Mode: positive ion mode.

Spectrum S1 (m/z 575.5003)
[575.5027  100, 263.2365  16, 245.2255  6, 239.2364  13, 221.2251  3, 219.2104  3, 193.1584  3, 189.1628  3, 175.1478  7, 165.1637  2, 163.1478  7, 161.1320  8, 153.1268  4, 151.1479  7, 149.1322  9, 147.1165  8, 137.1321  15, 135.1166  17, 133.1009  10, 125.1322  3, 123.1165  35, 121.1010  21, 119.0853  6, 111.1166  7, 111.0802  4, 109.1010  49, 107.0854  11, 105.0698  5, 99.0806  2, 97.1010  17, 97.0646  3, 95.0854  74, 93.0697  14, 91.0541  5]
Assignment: Ion C37H67O4+, likely [M+H-H2O]+ of C37H68O5; structure open. RT 3200 s.
Annotated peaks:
575.5027: C37H67O4+ precursor
263.2365: C18H31O+
245.2255: C18H29+
239.2364: C16H31O+
189.1628: C14H21+
175.1478: C13H19+
163.1478: C12H19+
161.1320: C12H17+
153.1268: C10H17O+
151.1479: C11H19+
149.1322: C11H17+
147.1165: C11H15+
137.1321: C10H17+
135.1166: C10H15+
133.1009: C10H13+
123.1165: C9H15+
121.1010: C9H13+
119.0853: C9H11+
111.1166: C8H15+
111.0802: C7H11O+
109.1010: C8H13+
107.0854: C8H11+
105.0698: C8H9+
97.1010: C7H13+
97.0646: C6H9O+
95.0854: C7H11+
93.0697: C7H9+
91.0541: C7H7+

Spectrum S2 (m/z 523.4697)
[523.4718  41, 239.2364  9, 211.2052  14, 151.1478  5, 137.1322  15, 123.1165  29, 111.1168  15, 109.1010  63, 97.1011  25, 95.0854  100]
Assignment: Ion formula C33H63O4+; adduct and structure open. RT 3208 s.
Annotated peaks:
523.4718: C33H63O4+ precursor
239.2364: C16H31O+
211.2052: C14H27O+
151.1478: C11H19+
137.1322: C10H17+
123.1165: C9H15+
111.1168: C8H15+
109.1010: C8H13+
97.1011: C7H13+
95.0854: C7H11+

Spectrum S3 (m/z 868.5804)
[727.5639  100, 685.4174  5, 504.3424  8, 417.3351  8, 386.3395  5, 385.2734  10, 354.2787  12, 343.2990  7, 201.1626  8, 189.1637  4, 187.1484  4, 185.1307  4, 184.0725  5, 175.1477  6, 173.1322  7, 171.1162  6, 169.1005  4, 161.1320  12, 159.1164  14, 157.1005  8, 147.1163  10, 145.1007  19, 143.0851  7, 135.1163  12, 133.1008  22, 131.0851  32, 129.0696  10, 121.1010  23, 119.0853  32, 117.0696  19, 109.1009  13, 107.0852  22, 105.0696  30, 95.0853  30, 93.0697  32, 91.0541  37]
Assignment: Lipid: PE 46:10 (C51H82NO8P, [M+H]+). RT 3309 s.
Annotated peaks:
727.5639: C49H75O4+
504.3424: C26H51NO6P+
417.3351: C27H45O3+
386.3395: C26H44NO+
385.2734: C25H37O3+
354.2787: C24H36NO+
343.2990: C24H39O+
201.1626: C15H21+
187.1484: C14H19+
175.1477: C13H19+
173.1322: C13H17+
171.1162: C13H15+
169.1005: C13H13+
161.1320: C12H17+
159.1164: C12H15+
157.1005: C12H13+
147.1163: C11H15+
145.1007: C11H13+
143.0851: C11H11+
135.1163: C10H15+
133.1008: C10H13+
131.0851: C10H11+
129.0696: C10H9+
121.1010: C9H13+
119.0853: C9H11+
117.0696: C9H9+
109.1009: C8H13+
107.0852: C8H11+
105.0696: C8H9+
95.0853: C7H11+
93.0697: C7H9+
91.0541: C7H7+

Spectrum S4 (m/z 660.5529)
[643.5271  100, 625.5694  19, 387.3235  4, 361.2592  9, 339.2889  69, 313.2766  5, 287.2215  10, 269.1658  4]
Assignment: Ion C41H74NO5+, likely [M+NH4]+ of C41H70O5; structure open. RT 3528 s.
Annotated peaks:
643.5271: C41H71O5+ loss of NH3
339.2889: C21H39O3+
287.2215: C16H31O4+

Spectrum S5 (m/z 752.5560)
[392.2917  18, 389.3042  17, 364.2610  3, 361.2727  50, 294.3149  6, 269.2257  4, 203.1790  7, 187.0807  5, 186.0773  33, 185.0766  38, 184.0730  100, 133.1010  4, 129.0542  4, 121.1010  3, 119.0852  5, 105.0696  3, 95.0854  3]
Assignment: Ion formula C43H79NO7P+; adduct and structure open. Likely class: Glycerophospholipids. RT 3537 s.
Annotated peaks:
392.2917: C20H43NO4P+
389.3042: C25H41O3+
361.2727: C23H37O3+
294.3149: C20H40N+
269.2257: C20H29+
203.1790: C15H23+
184.0730: C5H15NO4P+
119.0852: C9H11+

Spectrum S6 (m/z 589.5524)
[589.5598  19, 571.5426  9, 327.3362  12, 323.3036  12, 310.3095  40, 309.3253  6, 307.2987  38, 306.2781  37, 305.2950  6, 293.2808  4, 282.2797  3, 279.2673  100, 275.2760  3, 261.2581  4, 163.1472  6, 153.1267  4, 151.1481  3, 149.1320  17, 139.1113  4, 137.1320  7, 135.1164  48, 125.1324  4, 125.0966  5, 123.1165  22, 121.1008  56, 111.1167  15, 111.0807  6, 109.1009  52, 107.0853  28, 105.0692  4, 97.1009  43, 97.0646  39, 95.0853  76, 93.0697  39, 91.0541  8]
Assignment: Ion formula C39H73O3+; adduct and structure open. RT 3593 s.
Annotated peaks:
589.5598: C39H73O3+ precursor
571.5426: C39H71O2+ loss of H2O
307.2987: C21H39O+
279.2673: C19H35O+
261.2581: C19H33+
163.1472: C12H19+
149.1320: C11H17+
137.1320: C10H17+
135.1164: C10H15+
125.0966: C8H13O+
123.1165: C9H15+
121.1008: C9H13+
111.1167: C8H15+
111.0807: C7H11O+
109.1009: C8H13+
107.0853: C8H11+
97.1009: C7H13+
97.0646: C6H9O+
95.0853: C7H11+
93.0697: C7H9+
91.0541: C7H7+

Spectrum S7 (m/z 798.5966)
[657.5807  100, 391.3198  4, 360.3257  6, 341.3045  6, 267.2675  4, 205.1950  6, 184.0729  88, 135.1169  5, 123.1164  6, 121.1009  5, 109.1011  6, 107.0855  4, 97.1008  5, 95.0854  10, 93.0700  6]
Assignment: Ion formula C45H85NO8P+; adduct and structure open. RT 3599 s.
Annotated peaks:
657.5807: C43H77O4+
360.3257: C24H42NO+
341.3045: C21H41O3+
205.1950: C15H25+
184.0729: C5H15NO4P+
135.1169: C10H15+
123.1164: C9H15+
121.1009: C9H13+
109.1011: C8H13+
97.1008: C7H13+
95.0854: C7H11+
93.0700: C7H9+

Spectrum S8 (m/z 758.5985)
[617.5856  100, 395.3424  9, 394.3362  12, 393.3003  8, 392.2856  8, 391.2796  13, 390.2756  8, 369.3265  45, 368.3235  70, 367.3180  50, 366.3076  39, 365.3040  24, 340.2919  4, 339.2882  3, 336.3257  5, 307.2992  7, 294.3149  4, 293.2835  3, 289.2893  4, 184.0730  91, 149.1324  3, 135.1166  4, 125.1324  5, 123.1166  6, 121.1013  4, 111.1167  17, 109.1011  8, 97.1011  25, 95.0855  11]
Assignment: Precursor ion composition C43H85NO7P+; no structure assigned. RT 3629 s.
Annotated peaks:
617.5856: C41H77O3+
393.3003: C24H41O4+
390.2756: C20H41NO4P+
365.3040: C23H41O3+
336.3257: C22H42NO+
307.2992: C21H39O+
184.0730: C5H15NO4P+
125.1324: C9H17+
123.1166: C9H15+
111.1167: C8H15+
109.1011: C8H13+
97.1011: C7H13+
95.0855: C7H11+

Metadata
Source: Mus musculus
Acquired on: LTQ Orbitrap Velos
Method: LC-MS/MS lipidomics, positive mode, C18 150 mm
Strain: C57BL/6J
Time: 2 days
Material: brain cortex
Treatment: mock (PBS)
Extract: MPLEx chloroform/methanol, lipid phase
Title: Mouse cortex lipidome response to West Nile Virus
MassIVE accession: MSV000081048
